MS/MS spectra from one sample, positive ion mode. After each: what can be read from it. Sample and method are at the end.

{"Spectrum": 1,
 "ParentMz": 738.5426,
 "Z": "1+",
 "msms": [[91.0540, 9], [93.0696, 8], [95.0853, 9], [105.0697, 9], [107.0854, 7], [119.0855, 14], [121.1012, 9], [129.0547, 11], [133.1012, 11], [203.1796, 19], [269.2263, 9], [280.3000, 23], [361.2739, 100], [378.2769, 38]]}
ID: The ion is C42H77NO7P+. Likely class: Glycerophospholipids. RT = 3450 s.
Fragment ions: 91.0540 = C7H7+ | 93.0696 = C7H9+ | 95.0853 = C7H11+ | 105.0697 = C8H9+ | 107.0854 = C8H11+ | 119.0855 = C9H11+ | 121.1012 = C9H13+ | 129.0547 = C6H9O3+ | 133.1012 = C10H13+ | 203.1796 = C15H23+ | 269.2263 = C20H29+ | 280.3000 = C19H38N+ | 361.2739 = C23H37O3+ | 378.2769 = C19H41NO4P+

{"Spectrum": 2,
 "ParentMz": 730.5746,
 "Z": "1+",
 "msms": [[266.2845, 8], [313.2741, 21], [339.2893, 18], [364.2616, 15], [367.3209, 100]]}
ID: The ion is C41H81NO7P+. RT = 3633 s.
Fragment ions: 266.2845 = C18H36N+ | 313.2741 = C19H37O3+ | 339.2893 = C21H39O3+ | 364.2616 = C18H39NO4P+ | 367.3209 = C23H43O3+

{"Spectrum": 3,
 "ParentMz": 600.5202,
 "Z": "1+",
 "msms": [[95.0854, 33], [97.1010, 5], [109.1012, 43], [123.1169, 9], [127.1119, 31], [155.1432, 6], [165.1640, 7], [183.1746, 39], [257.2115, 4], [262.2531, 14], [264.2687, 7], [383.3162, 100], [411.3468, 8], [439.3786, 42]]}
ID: [M+NH4]+ of TG 32:0, C35H66O6 (rule-based lipid annotation). Only the total of carbons and double bonds is known. RT = 3627 s.
Fragment ions: 95.0854 = C7H11+ | 97.1010 = C7H13+ | 109.1012 = C8H13+ | 123.1169 = C9H15+ | 127.1119 = C8H15O+ | 155.1432 = C10H19O+ | 165.1640 = C12H21+ | 183.1746 = C12H23O+ | 257.2115 = C15H29O3+ | 262.2531 = C18H32N+ | 264.2687 = C18H34N+ | 383.3162 = C23H43O4+ | 411.3468 = C25H47O4+ | 439.3786 = C27H51O4+

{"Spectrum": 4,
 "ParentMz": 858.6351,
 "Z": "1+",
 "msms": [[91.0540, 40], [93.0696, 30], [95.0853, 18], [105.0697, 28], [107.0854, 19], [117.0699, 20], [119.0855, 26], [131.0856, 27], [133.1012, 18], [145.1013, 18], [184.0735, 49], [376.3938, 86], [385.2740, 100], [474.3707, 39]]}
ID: The ion is C51H89NO7P+. Likely class: Glycerophospholipids. RT = 3802 s.
Fragment ions: 91.0540 = C7H7+ | 93.0696 = C7H9+ | 95.0853 = C7H11+ | 105.0697 = C8H9+ | 107.0854 = C8H11+ | 117.0699 = C9H9+ | 119.0855 = C9H11+ | 131.0856 = C10H11+ | 133.1012 = C10H13+ | 145.1013 = C11H13+ | 184.0735 = C5H15NO4P+ | 376.3938 = C26H50N+ | 385.2740 = C25H37O3+ | 474.3707 = C26H53NO4P+

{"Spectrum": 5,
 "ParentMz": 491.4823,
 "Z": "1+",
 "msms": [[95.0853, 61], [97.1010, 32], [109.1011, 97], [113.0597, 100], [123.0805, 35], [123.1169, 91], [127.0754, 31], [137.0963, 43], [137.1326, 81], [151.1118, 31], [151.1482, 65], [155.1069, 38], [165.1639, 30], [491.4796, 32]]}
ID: Best ion formula, uncertain: C33H63O2+. RT = 3489 s.
Fragment ions: 95.0853 = C7H11+ | 97.1010 = C7H13+ | 109.1011 = C8H13+ | 113.0597 = C6H9O2+ | 123.0805 = C8H11O+ | 123.1169 = C9H15+ | 127.0754 = C7H11O2+ | 137.0963 = C9H13O+ | 137.1326 = C10H17+ | 151.1118 = C10H15O+ | 151.1482 = C11H19+ | 155.1069 = C9H15O2+ | 165.1639 = C12H21+ | 491.4796 = precursor

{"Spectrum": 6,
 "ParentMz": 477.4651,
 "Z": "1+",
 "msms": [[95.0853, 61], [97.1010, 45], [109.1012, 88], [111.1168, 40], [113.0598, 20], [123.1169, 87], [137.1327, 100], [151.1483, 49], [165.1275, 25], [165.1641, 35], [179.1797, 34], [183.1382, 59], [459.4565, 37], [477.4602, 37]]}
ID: The ion is C32H61O2+. RT = 3450 s.
Fragment ions: 95.0853 = C7H11+ | 97.1010 = C7H13+ | 109.1012 = C8H13+ | 111.1168 = C8H15+ | 113.0598 = C6H9O2+ | 123.1169 = C9H15+ | 137.1327 = C10H17+ | 151.1483 = C11H19+ | 165.1275 = C11H17O+ | 165.1641 = C12H21+ | 179.1797 = C13H23+ | 183.1382 = C11H19O2+ | 459.4565 = C32H59O+ (loss of H2O)

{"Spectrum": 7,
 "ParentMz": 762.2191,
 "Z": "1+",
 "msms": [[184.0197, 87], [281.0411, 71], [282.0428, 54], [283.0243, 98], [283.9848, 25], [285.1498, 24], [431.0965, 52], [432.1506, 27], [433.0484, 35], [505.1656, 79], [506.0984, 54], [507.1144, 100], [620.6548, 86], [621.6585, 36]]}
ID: Unassigned. RT = 3854 s

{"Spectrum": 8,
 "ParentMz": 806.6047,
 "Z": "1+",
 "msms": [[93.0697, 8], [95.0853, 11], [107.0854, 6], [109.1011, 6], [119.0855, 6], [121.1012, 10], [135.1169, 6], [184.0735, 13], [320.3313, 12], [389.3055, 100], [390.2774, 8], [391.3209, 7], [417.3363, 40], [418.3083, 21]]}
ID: The ion is C47H85NO7P+. RT = 3635 s.
Fragment ions: 93.0697 = C7H9+ | 95.0853 = C7H11+ | 107.0854 = C8H11+ | 109.1011 = C8H13+ | 119.0855 = C9H11+ | 121.1012 = C9H13+ | 135.1169 = C10H15+ | 184.0735 = C5H15NO4P+ | 320.3313 = C22H42N+ | 389.3055 = C25H41O3+ | 390.2774 = C20H41NO4P+ | 391.3209 = C25H43O3+ | 417.3363 = C27H45O3+ | 418.3083 = C22H45NO4P+

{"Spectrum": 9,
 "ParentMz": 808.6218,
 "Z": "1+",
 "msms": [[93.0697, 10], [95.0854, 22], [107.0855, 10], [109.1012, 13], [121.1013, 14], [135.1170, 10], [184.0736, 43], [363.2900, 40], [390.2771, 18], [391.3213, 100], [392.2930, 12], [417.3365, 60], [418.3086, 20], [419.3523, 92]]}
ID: The ion is C47H87NO7P+. Likely class: Glycerophospholipids. RT = 3757 s.
Fragment ions: 93.0697 = C7H9+ | 95.0854 = C7H11+ | 107.0855 = C8H11+ | 109.1012 = C8H13+ | 121.1013 = C9H13+ | 135.1170 = C10H15+ | 184.0736 = C5H15NO4P+ | 363.2900 = C23H39O3+ | 390.2771 = C20H41NO4P+ | 391.3213 = C25H43O3+ | 392.2930 = C20H43NO4P+ | 417.3365 = C27H45O3+ | 418.3086 = C22H45NO4P+ | 419.3523 = C27H47O3+

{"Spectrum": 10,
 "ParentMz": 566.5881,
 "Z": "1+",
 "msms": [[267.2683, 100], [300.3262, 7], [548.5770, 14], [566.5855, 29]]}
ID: Ion C37H76NO2+, likely [M+H]+ of C37H75NO2; structure open. RT = 3863 s.
Fragment ions: 267.2683 = C18H35O+ | 300.3262 = C19H42NO+ | 548.5770 = C37H74NO+ (loss of H2O) | 566.5855 = precursor

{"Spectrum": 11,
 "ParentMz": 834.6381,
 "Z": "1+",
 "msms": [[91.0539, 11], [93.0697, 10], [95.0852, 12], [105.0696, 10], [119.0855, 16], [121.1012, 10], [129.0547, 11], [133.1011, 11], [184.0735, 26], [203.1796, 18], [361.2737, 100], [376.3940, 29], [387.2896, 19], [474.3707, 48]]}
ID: The ion is C49H89NO7P+. RT = 3860 s.
Fragment ions: 91.0539 = C7H7+ | 93.0697 = C7H9+ | 95.0852 = C7H11+ | 105.0696 = C8H9+ | 119.0855 = C9H11+ | 121.1012 = C9H13+ | 129.0547 = C6H9O3+ | 133.1011 = C10H13+ | 184.0735 = C5H15NO4P+ | 203.1796 = C15H23+ | 361.2737 = C23H37O3+ | 376.3940 = C26H50N+ | 387.2896 = C25H39O3+ | 474.3707 = C26H53NO4P+

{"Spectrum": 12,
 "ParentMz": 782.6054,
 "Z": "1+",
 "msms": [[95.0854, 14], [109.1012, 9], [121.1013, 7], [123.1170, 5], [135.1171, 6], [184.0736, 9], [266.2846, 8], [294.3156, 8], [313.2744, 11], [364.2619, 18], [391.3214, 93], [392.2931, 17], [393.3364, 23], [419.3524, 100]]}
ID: The ion is C45H85NO7P+. Likely class: Glycerophospholipids. RT = 3733 s.
Fragment ions: 95.0854 = C7H11+ | 109.1012 = C8H13+ | 121.1013 = C9H13+ | 123.1170 = C9H15+ | 135.1171 = C10H15+ | 184.0736 = C5H15NO4P+ | 266.2846 = C18H36N+ | 294.3156 = C20H40N+ | 313.2744 = C19H37O3+ | 364.2619 = C18H39NO4P+ | 391.3214 = C25H43O3+ | 392.2931 = C20H43NO4P+ | 393.3364 = C25H45O3+ | 419.3524 = C27H47O3+

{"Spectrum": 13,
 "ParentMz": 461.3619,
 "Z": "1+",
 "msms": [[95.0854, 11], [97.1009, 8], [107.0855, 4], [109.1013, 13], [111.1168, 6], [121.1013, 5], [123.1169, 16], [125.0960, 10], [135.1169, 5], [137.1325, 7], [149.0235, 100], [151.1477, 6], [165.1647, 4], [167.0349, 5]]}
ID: The ion is C29H49O4+. RT = 3641 s.
Fragment ions: 95.0854 = C7H11+ | 97.1009 = C7H13+ | 107.0855 = C8H11+ | 109.1013 = C8H13+ | 111.1168 = C8H15+ | 121.1013 = C9H13+ | 123.1169 = C9H15+ | 125.0960 = C8H13O+ | 135.1169 = C10H15+ | 137.1325 = C10H17+ | 149.0235 = C8H5O3+ | 151.1477 = C11H19+ | 165.1647 = C12H21+

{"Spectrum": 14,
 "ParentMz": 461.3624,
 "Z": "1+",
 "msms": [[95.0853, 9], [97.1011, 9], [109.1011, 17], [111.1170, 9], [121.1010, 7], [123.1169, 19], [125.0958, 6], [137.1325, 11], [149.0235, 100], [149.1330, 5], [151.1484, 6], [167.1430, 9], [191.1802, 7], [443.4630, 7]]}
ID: The ion is C29H49O4+. RT = 3460 s.
Fragment ions: 95.0853 = C7H11+ | 97.1011 = C7H13+ | 109.1011 = C8H13+ | 111.1170 = C8H15+ | 121.1010 = C9H13+ | 123.1169 = C9H15+ | 125.0958 = C8H13O+ | 137.1325 = C10H17+ | 149.0235 = C8H5O3+ | 149.1330 = C11H17+ | 151.1484 = C11H19+ | 167.1430 = C11H19O+ | 191.1802 = C14H23+

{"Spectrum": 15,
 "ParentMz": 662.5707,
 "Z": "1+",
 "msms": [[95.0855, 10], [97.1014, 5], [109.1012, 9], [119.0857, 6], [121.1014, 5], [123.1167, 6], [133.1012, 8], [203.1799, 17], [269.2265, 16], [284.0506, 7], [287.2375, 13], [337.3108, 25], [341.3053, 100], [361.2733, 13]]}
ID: Tentative: DG 18:0_20:4 (C41H72O5, [M+NH4]+). RT = 3739 s.
Fragment ions: 95.0855 = C7H11+ | 97.1014 = C7H13+ | 109.1012 = C8H13+ | 119.0857 = C9H11+ | 121.1014 = C9H13+ | 123.1167 = C9H15+ | 133.1012 = C10H13+ | 203.1799 = C15H23+ | 269.2265 = C20H29+ | 287.2375 = C20H31O+ | 341.3053 = C21H41O3+ | 361.2733 = C23H37O3+

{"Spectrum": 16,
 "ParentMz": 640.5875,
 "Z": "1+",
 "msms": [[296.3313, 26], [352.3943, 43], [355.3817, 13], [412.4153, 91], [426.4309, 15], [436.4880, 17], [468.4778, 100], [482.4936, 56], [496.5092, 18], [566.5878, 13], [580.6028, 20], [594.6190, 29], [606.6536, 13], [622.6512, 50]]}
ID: The ion is C39H78NO5+. RT = 3863 s.
Fragment ions: 296.3313 = C20H42N+ | 352.3943 = C24H50N+ | 412.4153 = C26H54NO2+ | 426.4309 = C27H56NO2+ | 436.4880 = C30H62N+ | 468.4778 = C30H62NO2+ | 482.4936 = C31H64NO2+ | 496.5092 = C32H66NO2+ | 566.5878 = C37H76NO2+ (loss of C2H2O3)

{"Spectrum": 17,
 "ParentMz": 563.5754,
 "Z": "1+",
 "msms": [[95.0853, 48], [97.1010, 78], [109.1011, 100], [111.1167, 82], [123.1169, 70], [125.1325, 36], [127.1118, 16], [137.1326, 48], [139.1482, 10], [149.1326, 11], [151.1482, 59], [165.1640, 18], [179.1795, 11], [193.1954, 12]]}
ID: The ion is C38H75O2+. RT = 3474 s.
Fragment ions: 95.0853 = C7H11+ | 97.1010 = C7H13+ | 109.1011 = C8H13+ | 111.1167 = C8H15+ | 123.1169 = C9H15+ | 125.1325 = C9H17+ | 127.1118 = C8H15O+ | 137.1326 = C10H17+ | 139.1482 = C10H19+ | 149.1326 = C11H17+ | 151.1482 = C11H19+ | 165.1640 = C12H21+ | 179.1795 = C13H23+ | 193.1954 = C14H25+

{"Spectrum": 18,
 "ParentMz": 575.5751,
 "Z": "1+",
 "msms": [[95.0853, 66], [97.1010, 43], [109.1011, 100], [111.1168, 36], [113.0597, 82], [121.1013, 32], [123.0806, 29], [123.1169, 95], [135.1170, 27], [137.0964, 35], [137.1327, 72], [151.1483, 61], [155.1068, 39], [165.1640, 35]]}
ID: Best ion formula, uncertain: C39H75O2+. RT = 3884 s.
Fragment ions: 95.0853 = C7H11+ | 97.1010 = C7H13+ | 109.1011 = C8H13+ | 111.1168 = C8H15+ | 113.0597 = C6H9O2+ | 121.1013 = C9H13+ | 123.0806 = C8H11O+ | 123.1169 = C9H15+ | 135.1170 = C10H15+ | 137.0964 = C9H13O+ | 137.1327 = C10H17+ | 151.1483 = C11H19+ | 155.1068 = C9H15O2+ | 165.1640 = C12H21+

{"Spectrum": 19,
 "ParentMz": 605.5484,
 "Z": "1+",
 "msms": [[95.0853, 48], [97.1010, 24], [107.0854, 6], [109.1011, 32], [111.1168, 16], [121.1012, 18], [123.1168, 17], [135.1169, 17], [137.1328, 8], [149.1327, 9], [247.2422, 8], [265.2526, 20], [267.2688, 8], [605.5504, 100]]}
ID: Ion C39H73O4+, likely [M+H-H2O]+ of C39H74O5; structure open. RT = 3541 s.
Fragment ions: 95.0853 = C7H11+ | 97.1010 = C7H13+ | 107.0854 = C8H11+ | 109.1011 = C8H13+ | 111.1168 = C8H15+ | 121.1012 = C9H13+ | 123.1168 = C9H15+ | 135.1169 = C10H15+ | 137.1328 = C10H17+ | 149.1327 = C11H17+ | 247.2422 = C18H31+ | 265.2526 = C18H33O+ | 267.2688 = C18H35O+ | 605.5504 = precursor

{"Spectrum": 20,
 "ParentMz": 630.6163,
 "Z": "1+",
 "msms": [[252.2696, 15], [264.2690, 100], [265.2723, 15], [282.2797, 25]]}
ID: Head-group and chain ions give ceramide: Cer 18:1;O2/24:1, C42H81NO3, [M+H-H2O]+. Double-bond positions are not determined. RT = 3871 s.
Fragment ions: 252.2696 = C17H34N+ | 264.2690 = C18H34N+ | 282.2797 = C18H36NO+

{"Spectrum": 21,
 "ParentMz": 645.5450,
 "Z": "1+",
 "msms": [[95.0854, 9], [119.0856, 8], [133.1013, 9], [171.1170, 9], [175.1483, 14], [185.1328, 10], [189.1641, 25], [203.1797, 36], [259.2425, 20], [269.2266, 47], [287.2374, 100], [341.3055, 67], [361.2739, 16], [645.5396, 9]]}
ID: Ion C41H73O5+, likely [M+H]+ of C41H72O5; structure open. Likely class: Glycerolipids. RT = 3744 s.
Fragment ions: 95.0854 = C7H11+ | 119.0856 = C9H11+ | 133.1013 = C10H13+ | 171.1170 = C13H15+ | 175.1483 = C13H19+ | 185.1328 = C14H17+ | 189.1641 = C14H21+ | 203.1797 = C15H23+ | 259.2425 = C19H31+ | 269.2266 = C20H29+ | 287.2374 = C20H31O+ | 341.3055 = C21H41O3+ | 361.2739 = C23H37O3+ | 645.5396 = precursor

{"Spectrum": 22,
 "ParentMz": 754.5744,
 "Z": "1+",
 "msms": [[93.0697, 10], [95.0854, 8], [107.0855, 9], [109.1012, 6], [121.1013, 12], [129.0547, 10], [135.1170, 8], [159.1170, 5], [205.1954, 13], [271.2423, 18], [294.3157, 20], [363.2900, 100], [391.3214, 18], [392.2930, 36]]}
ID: The ion is C43H81NO7P+. RT = 3639 s.
Fragment ions: 93.0697 = C7H9+ | 95.0854 = C7H11+ | 107.0855 = C8H11+ | 109.1012 = C8H13+ | 121.1013 = C9H13+ | 129.0547 = C6H9O3+ | 135.1170 = C10H15+ | 159.1170 = C12H15+ | 205.1954 = C15H25+ | 271.2423 = C20H31+ | 294.3157 = C20H40N+ | 363.2900 = C23H39O3+ | 391.3214 = C25H43O3+ | 392.2930 = C20H43NO4P+

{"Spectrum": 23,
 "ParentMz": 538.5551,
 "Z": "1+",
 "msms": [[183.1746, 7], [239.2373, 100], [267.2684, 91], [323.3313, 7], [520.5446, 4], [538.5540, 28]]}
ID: The ion is C35H72NO2+. RT = 3628 s.
Fragment ions: 183.1746 = C12H23O+ | 239.2373 = C16H31O+ | 267.2684 = C18H35O+ | 323.3313 = C22H43O+ | 520.5446 = C35H70NO+ (loss of H2O) | 538.5540 = precursor

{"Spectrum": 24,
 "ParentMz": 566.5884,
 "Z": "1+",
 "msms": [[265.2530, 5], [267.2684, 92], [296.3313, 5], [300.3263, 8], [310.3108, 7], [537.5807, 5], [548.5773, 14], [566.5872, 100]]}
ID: Ion C37H76NO2+, likely [M+H]+ of C37H75NO2; structure open. RT = 3714 s.
Fragment ions: 265.2530 = C18H33O+ | 267.2684 = C18H35O+ | 296.3313 = C20H42N+ | 300.3263 = C19H42NO+ | 310.3108 = C20H40NO+ | 548.5773 = C37H74NO+ (loss of H2O) | 566.5872 = precursor

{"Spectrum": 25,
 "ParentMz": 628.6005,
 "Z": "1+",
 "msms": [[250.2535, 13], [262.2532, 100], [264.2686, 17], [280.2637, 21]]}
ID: The ion is C42H78NO2+. RT = 3772 s.
Fragment ions: 250.2535 = C17H32N+ | 262.2532 = C18H32N+ | 264.2686 = C18H34N+ | 280.2637 = C18H34NO+

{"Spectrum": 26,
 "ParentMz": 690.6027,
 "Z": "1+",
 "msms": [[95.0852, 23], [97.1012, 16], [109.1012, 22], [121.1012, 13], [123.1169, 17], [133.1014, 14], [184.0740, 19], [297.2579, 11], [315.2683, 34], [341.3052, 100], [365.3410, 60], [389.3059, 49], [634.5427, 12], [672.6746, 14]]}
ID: Lipid: DG 18:0_22:4 (C43H76O5, [M+NH4]+). RT = 3851 s.
Fragment ions: 95.0852 = C7H11+ | 97.1012 = C7H13+ | 109.1012 = C8H13+ | 121.1012 = C9H13+ | 123.1169 = C9H15+ | 133.1014 = C10H13+ | 297.2579 = C22H33+ | 315.2683 = C22H35O+ | 341.3052 = C21H41O3+ | 365.3410 = C24H45O2+ | 389.3059 = C25H41O3+ | 634.5427 = C39H72NO5+ (loss of C4H8)

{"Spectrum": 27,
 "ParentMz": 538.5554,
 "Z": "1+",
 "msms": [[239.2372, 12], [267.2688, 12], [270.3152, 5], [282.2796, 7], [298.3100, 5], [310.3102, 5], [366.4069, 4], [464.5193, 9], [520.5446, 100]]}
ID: Ion C35H72NO2+, likely [M+H]+ of C35H71NO2; structure open. RT = 3776 s.
Chance of each structure for C35H71NO2 [M+H]+: 0.14 2-(heptadecylamino)octadec-4-ene-1,3-diol, CCCCCCCCCCCCCC=CC(O)C(CO)NCCCCCCCCCCCCCCCCC | 0.86 other
Fragment ions: 239.2372 = C16H31O+ | 267.2688 = C18H35O+ | 270.3152 = C18H40N+ | 282.2796 = C18H36NO+ | 298.3100 = C19H40NO+ | 310.3102 = C20H40NO+ | 464.5193 = C32H66N+ (loss of C3H6O2) | 520.5446 = C35H70NO+ (loss of H2O)

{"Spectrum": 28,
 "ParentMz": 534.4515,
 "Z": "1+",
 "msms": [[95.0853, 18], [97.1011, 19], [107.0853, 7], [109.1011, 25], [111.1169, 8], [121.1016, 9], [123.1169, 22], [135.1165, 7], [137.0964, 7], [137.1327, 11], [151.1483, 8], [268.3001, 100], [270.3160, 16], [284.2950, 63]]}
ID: Best ion formula, uncertain: C33H60NO4+. RT = 3865 s.
Fragment ions: 95.0853 = C7H11+ | 97.1011 = C7H13+ | 107.0853 = C8H11+ | 109.1011 = C8H13+ | 111.1169 = C8H15+ | 121.1016 = C9H13+ | 123.1169 = C9H15+ | 135.1165 = C10H15+ | 137.0964 = C9H13O+ | 137.1327 = C10H17+ | 151.1483 = C11H19+ | 268.3001 = C18H38N+ | 270.3160 = C18H40N+ | 284.2950 = C18H38NO+

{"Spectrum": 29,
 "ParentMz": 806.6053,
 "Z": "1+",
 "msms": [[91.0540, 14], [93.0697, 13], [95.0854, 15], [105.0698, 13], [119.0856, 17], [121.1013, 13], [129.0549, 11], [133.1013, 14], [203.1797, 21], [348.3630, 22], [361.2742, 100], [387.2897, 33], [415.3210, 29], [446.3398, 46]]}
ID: The ion is C47H85NO7P+. RT = 3699 s.
Fragment ions: 91.0540 = C7H7+ | 93.0697 = C7H9+ | 95.0854 = C7H11+ | 105.0698 = C8H9+ | 119.0856 = C9H11+ | 121.1013 = C9H13+ | 129.0549 = C6H9O3+ | 133.1013 = C10H13+ | 203.1797 = C15H23+ | 348.3630 = C24H46N+ | 361.2742 = C23H37O3+ | 387.2897 = C25H39O3+ | 415.3210 = C27H43O3+ | 446.3398 = C24H49NO4P+

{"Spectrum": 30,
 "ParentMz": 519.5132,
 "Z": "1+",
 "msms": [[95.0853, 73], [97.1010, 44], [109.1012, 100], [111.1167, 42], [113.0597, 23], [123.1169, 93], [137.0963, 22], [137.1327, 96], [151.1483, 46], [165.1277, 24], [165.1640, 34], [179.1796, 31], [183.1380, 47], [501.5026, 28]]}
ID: Best ion formula, uncertain: C35H67O2+. RT = 3660 s.
Fragment ions: 95.0853 = C7H11+ | 97.1010 = C7H13+ | 109.1012 = C8H13+ | 111.1167 = C8H15+ | 113.0597 = C6H9O2+ | 123.1169 = C9H15+ | 137.0963 = C9H13O+ | 137.1327 = C10H17+ | 151.1483 = C11H19+ | 165.1277 = C11H17O+ | 165.1640 = C12H21+ | 179.1796 = C13H23+ | 183.1380 = C11H19O2+ | 501.5026 = C35H65O+ (loss of H2O)

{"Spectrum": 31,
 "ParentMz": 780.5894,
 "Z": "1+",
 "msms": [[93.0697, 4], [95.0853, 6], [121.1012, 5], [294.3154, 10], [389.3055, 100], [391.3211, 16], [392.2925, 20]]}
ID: The ion is C45H83NO7P+. Likely class: Glycerophospholipids. RT = 3629 s.
Fragment ions: 93.0697 = C7H9+ | 95.0853 = C7H11+ | 121.1012 = C9H13+ | 294.3154 = C20H40N+ | 389.3055 = C25H41O3+ | 391.3211 = C25H43O3+ | 392.2925 = C20H43NO4P+

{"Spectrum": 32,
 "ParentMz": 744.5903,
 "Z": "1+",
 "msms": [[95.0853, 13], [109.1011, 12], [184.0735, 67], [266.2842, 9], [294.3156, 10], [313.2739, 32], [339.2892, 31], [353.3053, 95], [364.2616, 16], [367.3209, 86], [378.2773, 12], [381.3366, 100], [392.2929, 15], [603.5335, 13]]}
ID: [M+H]+ of PC O-34:2, C42H82NO7P (rule-based lipid annotation). RT = 3747 s.
Fragment ions: 95.0853 = C7H11+ | 109.1011 = C8H13+ | 184.0735 = C5H15NO4P+ | 266.2842 = C18H36N+ | 294.3156 = C20H40N+ | 313.2739 = C19H37O3+ | 339.2892 = C21H39O3+ | 353.3053 = C22H41O3+ | 364.2616 = C18H39NO4P+ | 367.3209 = C23H43O3+ | 378.2773 = C19H41NO4P+ | 381.3366 = C24H45O3+ | 392.2929 = C20H43NO4P+ | 603.5335 = C39H71O4+

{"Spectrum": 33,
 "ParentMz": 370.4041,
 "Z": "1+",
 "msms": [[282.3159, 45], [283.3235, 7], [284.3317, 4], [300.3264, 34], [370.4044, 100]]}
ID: The ion is C24H52NO+. RT = 3877 s.
Fragment ions: 282.3159 = C19H40N+ (loss of C5H12O) | 284.3317 = C19H42N+ (loss of C5H10O) | 300.3264 = C19H42NO+ (loss of C5H10) | 370.4044 = precursor

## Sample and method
Species: Homo sapiens
Mass spectrometer: LTQ Orbitrap Velos
Time: 24 h
Treatment: mock infection
Material: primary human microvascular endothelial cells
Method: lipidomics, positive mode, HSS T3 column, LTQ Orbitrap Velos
Extract: MPLEx chloroform phase (lipids)
Study: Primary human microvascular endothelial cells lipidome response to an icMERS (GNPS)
